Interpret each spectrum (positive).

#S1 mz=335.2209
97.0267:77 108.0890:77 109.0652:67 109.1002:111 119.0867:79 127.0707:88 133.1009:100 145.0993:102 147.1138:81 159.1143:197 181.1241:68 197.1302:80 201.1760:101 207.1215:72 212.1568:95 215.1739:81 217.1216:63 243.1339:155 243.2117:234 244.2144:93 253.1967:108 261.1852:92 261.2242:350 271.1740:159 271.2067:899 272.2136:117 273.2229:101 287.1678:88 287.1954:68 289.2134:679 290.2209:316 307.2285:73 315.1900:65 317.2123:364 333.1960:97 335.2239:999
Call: Ion formula C20H31O4+; adduct and structure open. Confidence 0.99. It comes off at 4.5 min.
Fragment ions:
97.0267: C5H5O2+
109.0652: C7H9O+
109.1002: C8H13+
119.0867: C9H11+
133.1009: C10H13+
145.0993: C11H13+
181.1241: C11H17O2+
217.1216: C14H17O2+
243.2117: C18H27+
253.1967: C19H25+
261.1852: C17H25O2+
271.2067: C19H27O+
273.2229: C19H29O+
289.2134: C19H29O2+
307.2285: C19H31O3+
317.2123: C20H29O3+
335.2239: C20H31O4+ (precursor)

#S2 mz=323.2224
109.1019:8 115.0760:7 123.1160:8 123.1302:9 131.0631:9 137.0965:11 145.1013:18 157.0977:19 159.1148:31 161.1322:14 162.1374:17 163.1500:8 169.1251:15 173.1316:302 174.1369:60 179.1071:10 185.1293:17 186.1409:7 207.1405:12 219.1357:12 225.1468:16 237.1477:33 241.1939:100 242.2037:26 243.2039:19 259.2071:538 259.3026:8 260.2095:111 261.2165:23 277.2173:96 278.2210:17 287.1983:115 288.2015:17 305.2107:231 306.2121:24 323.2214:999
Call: Ion formula probably C19H31O4+. Confidence 0.79. It comes off at 4.8 min.
Fragment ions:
159.1148: C12H15+
173.1316: C13H17+
237.1477: C14H21O3+
241.1939: C18H25+
259.2071: C18H27O+
277.2173: C18H29O2+
287.1983: C19H27O2+
305.2107: C19H29O3+
323.2214: C19H31O4+ (precursor)

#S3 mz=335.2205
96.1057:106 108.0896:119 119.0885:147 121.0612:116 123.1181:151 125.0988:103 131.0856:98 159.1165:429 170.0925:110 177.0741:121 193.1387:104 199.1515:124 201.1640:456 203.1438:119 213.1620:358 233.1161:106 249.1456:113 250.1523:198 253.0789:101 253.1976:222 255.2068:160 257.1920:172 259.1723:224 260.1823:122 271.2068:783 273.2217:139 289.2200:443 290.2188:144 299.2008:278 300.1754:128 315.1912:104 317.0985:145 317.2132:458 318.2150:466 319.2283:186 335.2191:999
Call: Ion formula C20H31O4+; adduct and structure open. Confidence 0.99. It comes off at 5.6 min.
Fragment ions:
123.1181: C9H15+
131.0856: C10H11+
159.1165: C12H15+
201.1640: C15H21+
203.1438: C14H19O+
213.1620: C16H21+
233.1161: C14H17O3+
249.1456: C15H21O3+
253.1976: C19H25+
257.1920: C18H25O+
271.2068: C19H27O+
273.2217: C19H29O+
299.2008: C20H27O2+
317.2132: C20H29O3+
335.2191: C20H31O4+ (precursor)

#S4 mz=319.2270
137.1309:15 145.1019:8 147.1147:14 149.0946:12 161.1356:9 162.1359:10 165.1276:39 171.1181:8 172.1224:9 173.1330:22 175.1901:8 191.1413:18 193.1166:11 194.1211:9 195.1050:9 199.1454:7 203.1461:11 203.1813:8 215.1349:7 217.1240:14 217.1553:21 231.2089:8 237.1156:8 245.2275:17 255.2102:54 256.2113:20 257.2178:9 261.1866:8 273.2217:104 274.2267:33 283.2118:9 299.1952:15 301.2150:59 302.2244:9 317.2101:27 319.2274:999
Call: Ion formula C20H31O3+; adduct and structure open. Confidence 1.00. It comes off at 5.8 min.
Fragment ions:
137.1309: C10H17+
145.1019: C11H13+
149.0946: C10H13O+
165.1276: C11H17O+
171.1181: C13H15+
173.1330: C13H17+
191.1413: C13H19O+
203.1813: C15H23+
217.1240: C14H17O2+
231.2089: C17H27+
245.2275: C18H29+
255.2102: C19H27+
261.1866: C17H25O2+
273.2217: C19H29O+
301.2150: C20H29O2+
319.2274: C20H31O3+ (precursor)

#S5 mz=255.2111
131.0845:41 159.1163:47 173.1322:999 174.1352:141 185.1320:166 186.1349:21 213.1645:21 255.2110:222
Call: Ion formula C19H27+; adduct and structure open. May be an in-source fragment. Confidence 1.00. It comes off at 6.6 min.
Fragment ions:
131.0845: C10H11+
159.1163: C12H15+
173.1322: C13H17+
185.1320: C14H17+
255.2110: C19H27+ (precursor)

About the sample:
Organism or sample type: Homo sapiens
MS platform: maXis
Preparation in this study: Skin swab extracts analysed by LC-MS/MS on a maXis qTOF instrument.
Material: skin swab extract
Dataset: skin swabs
